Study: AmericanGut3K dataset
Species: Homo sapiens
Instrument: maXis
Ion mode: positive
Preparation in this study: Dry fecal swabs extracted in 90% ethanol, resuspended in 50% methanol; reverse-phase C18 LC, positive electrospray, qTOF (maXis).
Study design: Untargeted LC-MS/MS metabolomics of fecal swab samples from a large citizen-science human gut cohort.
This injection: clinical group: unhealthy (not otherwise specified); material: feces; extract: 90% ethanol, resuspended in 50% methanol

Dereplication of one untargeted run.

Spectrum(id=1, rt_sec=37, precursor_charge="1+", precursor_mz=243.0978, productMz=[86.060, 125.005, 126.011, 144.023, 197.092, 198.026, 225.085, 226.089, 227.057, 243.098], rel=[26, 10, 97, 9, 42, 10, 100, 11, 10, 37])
Likely formula C10H14N2O5 ([M+H]+, ion C10H15N2O5+). Class: Carboxylic acids and derivatives.
Assigned peaks: m/z 243.098 C10H15N2O5+ (precursor); m/z 225.085 C10H13N2O4+ (H2O lost); m/z 197.092 C9H13N2O3+ (CH2O2 lost); m/z 86.060 C4H8NO+
Candidates for C10H14N2O5 [M+H]+, with the chance of each: O=C(O)CCC1NC(=O)C2CC(O)CN2C1=O (in silico), p=0.15; other, p=0.85

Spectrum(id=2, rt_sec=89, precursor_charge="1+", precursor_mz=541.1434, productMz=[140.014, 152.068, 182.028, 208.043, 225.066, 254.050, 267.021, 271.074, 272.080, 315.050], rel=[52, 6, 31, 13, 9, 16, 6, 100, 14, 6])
Ion formula C22H29N4O8S2+; adduct and structure open. Class: Carboxylic acids and derivatives.

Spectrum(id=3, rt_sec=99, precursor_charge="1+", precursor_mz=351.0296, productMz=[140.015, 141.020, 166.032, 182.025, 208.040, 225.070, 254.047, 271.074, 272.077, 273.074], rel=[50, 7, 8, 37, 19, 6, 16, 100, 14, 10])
Likely formula C11H14N2O7S2 ([M+H]+, ion C11H15N2O7S2+). Class: Carboxylic acids and derivatives.
Assigned peaks: m/z 271.074 C11H15N2O4S+ (SO3 lost); m/z 254.047 C11H12NO4S+ (H3NO3S lost); m/z 166.032 C8H8NOS+
Candidates for C11H14N2O7S2 [M+H]+, with the chance of each: CC(=O)Nc1ccc(OS(=O)(=O)O)c(SCC(N)C(=O)O)c1 (in silico), p=0.20; other, p=0.80

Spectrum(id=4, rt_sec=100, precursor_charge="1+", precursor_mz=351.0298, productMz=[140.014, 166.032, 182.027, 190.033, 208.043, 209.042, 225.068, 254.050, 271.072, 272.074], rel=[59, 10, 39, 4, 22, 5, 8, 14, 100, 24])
Likely formula C11H14N2O7S2 ([M+H]+, ion C11H15N2O7S2+). Class: Carboxylic acids and derivatives.
Assigned peaks: m/z 271.072 C11H15N2O4S+ (SO3 lost); m/z 225.068 C10H13N2O2S+; m/z 208.043 C10H10NO2S+; m/z 182.027 C8H8NO2S+; m/z 166.032 C8H8NOS+
Candidates for C11H14N2O7S2 [M+H]+, with the chance of each: CC(=O)Nc1ccc(OS(=O)(=O)O)c(SCC(N)C(=O)O)c1 (in silico), p=0.20; other, p=0.80

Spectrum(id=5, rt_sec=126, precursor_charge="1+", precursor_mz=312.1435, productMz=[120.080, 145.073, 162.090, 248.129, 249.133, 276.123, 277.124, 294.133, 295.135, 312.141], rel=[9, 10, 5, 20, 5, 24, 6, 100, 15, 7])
Likely formula C15H21NO6 ([M+H]+, ion C15H22NO6+).
Assigned peaks: m/z 312.141 C15H22NO6+ (precursor); m/z 294.133 C15H20NO5+ (H2O lost); m/z 276.123 C15H18NO4+ (2 H2O lost); m/z 248.129 C14H18NO3+ (CH2O2 + H2O lost); m/z 120.080 C8H10N+
Candidates for C15H21NO6 [M+H]+, with the chance of each: CC1OC(O)(CNC(Cc2ccccc2)C(=O)O)C(O)C1O (in silico), p=0.14; CC1OC(O)C(NC(Cc2ccccc2)C(=O)O)C(O)C1O (in silico), p=0.03; other, p=0.83

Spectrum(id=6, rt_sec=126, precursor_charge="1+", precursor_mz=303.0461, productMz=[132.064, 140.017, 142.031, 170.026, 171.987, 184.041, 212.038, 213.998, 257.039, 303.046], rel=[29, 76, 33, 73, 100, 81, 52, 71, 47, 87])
Likely formula C11H14N2O4S2 ([M+H]+, ion C11H15N2O4S2+). Class: Carboxylic acids and derivatives.
Assigned peaks: m/z 303.046 C11H15N2O4S2+ (precursor); m/z 213.998 C8H8NO2S2+ (C3H7NO2 lost); m/z 212.038 C9H10NO3S+ (C2H5NOS lost); m/z 184.041 C8H10NO2S+; m/z 171.987 C6H6NOS2+; m/z 170.026 C7H8NO2S+; m/z 142.031 C6H8NOS+; m/z 140.017 C6H6NOS+; m/z 132.064 C5H10NO3+
Candidates for C11H14N2O4S2 [M+H]+, with the chance of each: CC(=O)Nc1ccc(O)c(SSCC(N)C(=O)O)c1 (in silico), p=0.19; CC(=O)Nc1ccc(O)cc1SSCC(N)C(=O)O (in silico), p=0.03; other, p=0.78

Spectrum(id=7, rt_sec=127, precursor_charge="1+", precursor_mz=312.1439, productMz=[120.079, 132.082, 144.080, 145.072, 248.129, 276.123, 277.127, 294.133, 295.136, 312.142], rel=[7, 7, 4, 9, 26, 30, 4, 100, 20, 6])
Likely formula C15H21NO6 ([M+H]+, ion C15H22NO6+).
Assigned peaks: m/z 312.142 C15H22NO6+ (precursor); m/z 294.133 C15H20NO5+ (H2O lost); m/z 276.123 C15H18NO4+ (2 H2O lost); m/z 248.129 C14H18NO3+ (CH2O2 + H2O lost)
Candidates for C15H21NO6 [M+H]+, with the chance of each: CC1OC(O)(CNC(Cc2ccccc2)C(=O)O)C(O)C1O (in silico), p=0.13; other, p=0.87

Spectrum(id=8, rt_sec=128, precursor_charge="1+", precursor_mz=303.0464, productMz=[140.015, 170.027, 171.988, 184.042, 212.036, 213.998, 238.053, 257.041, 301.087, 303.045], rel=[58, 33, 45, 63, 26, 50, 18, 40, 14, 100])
Likely formula C11H14N2O4S2 ([M+H]+, ion C11H15N2O4S2+). Class: Carboxylic acids and derivatives.
Assigned peaks: m/z 303.045 C11H15N2O4S2+ (precursor); m/z 257.041 C10H13N2O2S2+ (CH2O2 lost); m/z 238.053 C11H12NO3S+ (H3NOS lost); m/z 213.998 C8H8NO2S2+ (C3H7NO2 lost); m/z 212.036 C9H10NO3S+ (C2H5NOS lost); m/z 184.042 C8H10NO2S+; m/z 171.988 C6H6NOS2+; m/z 170.027 C7H8NO2S+; m/z 140.015 C6H6NOS+
Candidates for C11H14N2O4S2 [M+H]+, with the chance of each: CC(=O)Nc1ccc(O)c(SSCC(N)C(=O)O)c1 (in silico), p=0.19; CC(=O)Nc1ccc(O)cc1SSCC(N)C(=O)O (in silico), p=0.03; other, p=0.78

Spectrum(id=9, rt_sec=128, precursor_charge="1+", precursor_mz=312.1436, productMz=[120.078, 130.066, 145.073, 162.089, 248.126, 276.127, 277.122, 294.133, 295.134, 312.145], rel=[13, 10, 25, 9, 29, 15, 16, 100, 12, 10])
Likely formula C15H21NO6 ([M+H]+, ion C15H22NO6+).
Assigned peaks: m/z 312.145 C15H22NO6+ (precursor); m/z 294.133 C15H20NO5+ (H2O lost); m/z 248.126 C14H18NO3+ (CH2O2 + H2O lost); m/z 130.066 C9H8N+
Candidates for C15H21NO6 [M+H]+, with the chance of each: CC1OC(O)(CNC(Cc2ccccc2)C(=O)O)C(O)C1O (in silico), p=0.13; other, p=0.87

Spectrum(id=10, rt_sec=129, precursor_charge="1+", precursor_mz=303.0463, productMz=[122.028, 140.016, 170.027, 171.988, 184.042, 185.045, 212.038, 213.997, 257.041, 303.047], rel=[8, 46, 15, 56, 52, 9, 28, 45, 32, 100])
Likely formula C11H14N2O4S2 ([M+H]+, ion C11H15N2O4S2+). Class: Carboxylic acids and derivatives.
Assigned peaks: m/z 303.047 C11H15N2O4S2+ (precursor); m/z 257.041 C10H13N2O2S2+ (CH2O2 lost); m/z 213.997 C8H8NO2S2+ (C3H7NO2 lost); m/z 212.038 C9H10NO3S+ (C2H5NOS lost); m/z 184.042 C8H10NO2S+; m/z 171.988 C6H6NOS2+; m/z 170.027 C7H8NO2S+; m/z 140.016 C6H6NOS+
Candidates for C11H14N2O4S2 [M+H]+, with the chance of each: CC(=O)Nc1ccc(O)c(SSCC(N)C(=O)O)c1 (in silico), p=0.19; CC(=O)Nc1ccc(O)cc1SSCC(N)C(=O)O (in silico), p=0.03; other, p=0.78

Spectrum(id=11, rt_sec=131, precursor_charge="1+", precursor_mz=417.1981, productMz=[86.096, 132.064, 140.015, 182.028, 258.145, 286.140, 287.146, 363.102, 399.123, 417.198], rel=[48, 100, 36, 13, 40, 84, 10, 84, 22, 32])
Likely formula C17H28N4O8 ([M+H]+, ion C17H29N4O8+). Class: Carboxylic acids and derivatives.
Assigned peaks: m/z 417.198 C17H29N4O8+ (precursor); m/z 132.064 C5H10NO3+; m/z 86.096 C5H12N+
Candidates for C17H28N4O8 [M+H]+, with the chance of each: CCC(C)C(NC(=O)C(CC(=O)O)NC(=O)CN)C(=O)N1CC(O)CC1C(=O)O (in silico), p=0.10; CC(C)CC(NC(=O)C(CC(=O)O)NC(=O)CN)C(=O)N1CC(O)CC1C(=O)O (in silico), p=0.03; other, p=0.87

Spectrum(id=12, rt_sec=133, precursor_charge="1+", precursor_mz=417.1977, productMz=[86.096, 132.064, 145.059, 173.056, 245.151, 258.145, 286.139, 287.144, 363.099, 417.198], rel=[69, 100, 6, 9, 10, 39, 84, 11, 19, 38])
Likely formula C17H28N4O8 ([M+H]+, ion C17H29N4O8+). Class: Carboxylic acids and derivatives.
Assigned peaks: m/z 417.198 C17H29N4O8+ (precursor); m/z 286.139 C12H20N3O5+; m/z 258.145 C11H20N3O4+; m/z 245.151 C14H19N3O+•; m/z 173.056 C6H9N2O4+; m/z 132.064 C5H10NO3+; m/z 86.096 C5H12N+
Candidates for C17H28N4O8 [M+H]+, with the chance of each: CCC(C)C(NC(=O)C(CC(=O)O)NC(=O)CN)C(=O)N1CC(O)CC1C(=O)O (in silico), p=0.07; CC(C)CC(NC(=O)CNC(=O)C(N)CC(=O)O)C(=O)N1CC(O)CC1C(=O)O (in silico), p=0.07; CCC(C)C(NC(=O)CNC(=O)C(N)CC(=O)O)C(=O)N1CC(O)CC1C(=O)O (in silico), p=0.04; other, p=0.82

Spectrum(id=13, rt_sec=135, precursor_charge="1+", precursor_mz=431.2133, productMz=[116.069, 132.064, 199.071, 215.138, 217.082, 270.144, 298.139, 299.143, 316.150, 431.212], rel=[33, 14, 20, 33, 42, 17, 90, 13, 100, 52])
Likely formula C18H30N4O8 ([M+H]+, ion C18H31N4O8+).
Assigned peaks: m/z 431.212 C18H31N4O8+ (precursor); m/z 316.150 C13H22N3O6+; m/z 298.139 C13H20N3O5+; m/z 270.144 C12H20N3O4+; m/z 217.082 C8H13N2O5+; m/z 215.138 C10H19N2O3+; m/z 199.071 C8H11N2O4+

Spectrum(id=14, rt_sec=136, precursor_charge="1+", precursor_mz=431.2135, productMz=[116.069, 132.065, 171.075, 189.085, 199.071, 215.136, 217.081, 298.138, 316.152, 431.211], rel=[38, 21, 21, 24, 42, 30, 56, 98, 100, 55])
Likely formula C18H30N4O8 ([M+H]+, ion C18H31N4O8+).
Assigned peaks: m/z 431.211 C18H31N4O8+ (precursor); m/z 298.138 C13H20N3O5+; m/z 217.081 C8H13N2O5+; m/z 199.071 C8H11N2O4+; m/z 132.065 C5H10NO3+; m/z 116.069 C5H10NO2+

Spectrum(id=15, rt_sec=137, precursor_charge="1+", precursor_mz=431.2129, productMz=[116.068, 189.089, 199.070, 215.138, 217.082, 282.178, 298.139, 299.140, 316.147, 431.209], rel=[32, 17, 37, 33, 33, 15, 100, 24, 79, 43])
Likely formula C18H30N4O8 ([M+H]+, ion C18H31N4O8+). Class: Carboxylic acids and derivatives.
Assigned peaks: m/z 431.209 C18H31N4O8+ (precursor); m/z 298.139 C13H20N3O5+; m/z 217.082 C8H13N2O5+; m/z 215.138 C10H19N2O3+; m/z 199.070 C8H11N2O4+; m/z 189.089 C10H11N3O+•

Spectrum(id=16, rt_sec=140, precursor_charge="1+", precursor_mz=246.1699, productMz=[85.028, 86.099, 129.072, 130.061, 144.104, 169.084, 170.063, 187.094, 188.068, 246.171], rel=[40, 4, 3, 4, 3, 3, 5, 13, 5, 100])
Ion formula C12H24NO4+; adduct and structure open.
Assigned peaks: m/z 246.171 C12H24NO4+ (precursor); m/z 85.028 C4H5O2+

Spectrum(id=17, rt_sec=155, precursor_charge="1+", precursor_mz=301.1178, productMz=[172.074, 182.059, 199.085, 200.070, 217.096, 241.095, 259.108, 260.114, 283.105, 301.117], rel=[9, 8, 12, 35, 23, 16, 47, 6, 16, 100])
Ion formula C16H17N2O4+; adduct and structure open.
Assigned peaks: m/z 301.117 C16H17N2O4+ (precursor); m/z 259.108 C14H15N2O3+ (C2H2O lost); m/z 241.095 C14H13N2O2+ (C2H4O2 lost); m/z 217.096 C12H13N2O2+ (C4H4O2 lost); m/z 200.070 C12H10NO2+; m/z 199.085 C12H11N2O+; m/z 182.059 C12H8NO+

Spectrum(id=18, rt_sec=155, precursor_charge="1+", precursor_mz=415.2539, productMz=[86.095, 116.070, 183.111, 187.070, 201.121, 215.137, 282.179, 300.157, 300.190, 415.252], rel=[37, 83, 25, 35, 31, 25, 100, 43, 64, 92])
Likely formula C19H34N4O6 ([M+H]+, ion C19H35N4O6+). Class: Polypeptides.
Assigned peaks: m/z 415.252 C19H35N4O6+ (precursor); m/z 300.190 C14H26N3O4+; m/z 282.179 C14H24N3O3+; m/z 215.137 C10H19N2O3+; m/z 187.070 C7H11N2O4+; m/z 116.070 C5H10NO2+

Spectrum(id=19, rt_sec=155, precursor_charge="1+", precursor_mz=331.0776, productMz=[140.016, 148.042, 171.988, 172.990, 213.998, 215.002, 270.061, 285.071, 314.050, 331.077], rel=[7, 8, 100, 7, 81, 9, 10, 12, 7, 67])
Likely formula C13H18N2O4S2 ([M+H]+, ion C13H19N2O4S2+). Class: Carboxylic acids and derivatives.
Assigned peaks: m/z 331.077 C13H19N2O4S2+ (precursor); m/z 314.050 C13H16NO4S2+ (NH3 lost); m/z 285.071 C12H17N2O2S2+ (CH2O2 lost); m/z 270.061 C12H16NO2S2+ (CH3NO2 lost); m/z 213.998 C8H8NO2S2+; m/z 171.988 C6H6NOS2+; m/z 148.042 C5H10NO2S+; m/z 140.016 C6H6NOS+

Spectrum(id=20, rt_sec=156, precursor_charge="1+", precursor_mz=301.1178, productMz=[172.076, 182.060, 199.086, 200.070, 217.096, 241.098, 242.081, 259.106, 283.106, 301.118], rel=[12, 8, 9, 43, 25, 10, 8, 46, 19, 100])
Ion formula C16H17N2O4+; adduct and structure open.
Assigned peaks: m/z 301.118 C16H17N2O4+ (precursor); m/z 283.106 C16H15N2O3+ (H2O lost); m/z 259.106 C14H15N2O3+ (C2H2O lost); m/z 242.081 C14H12NO3+ (C2H5NO lost); m/z 241.098 C14H13N2O2+ (C2H4O2 lost); m/z 217.096 C12H13N2O2+ (C4H4O2 lost); m/z 200.070 C12H10NO2+; m/z 199.086 C12H11N2O+; m/z 182.060 C12H8NO+; m/z 172.076 C11H10NO+
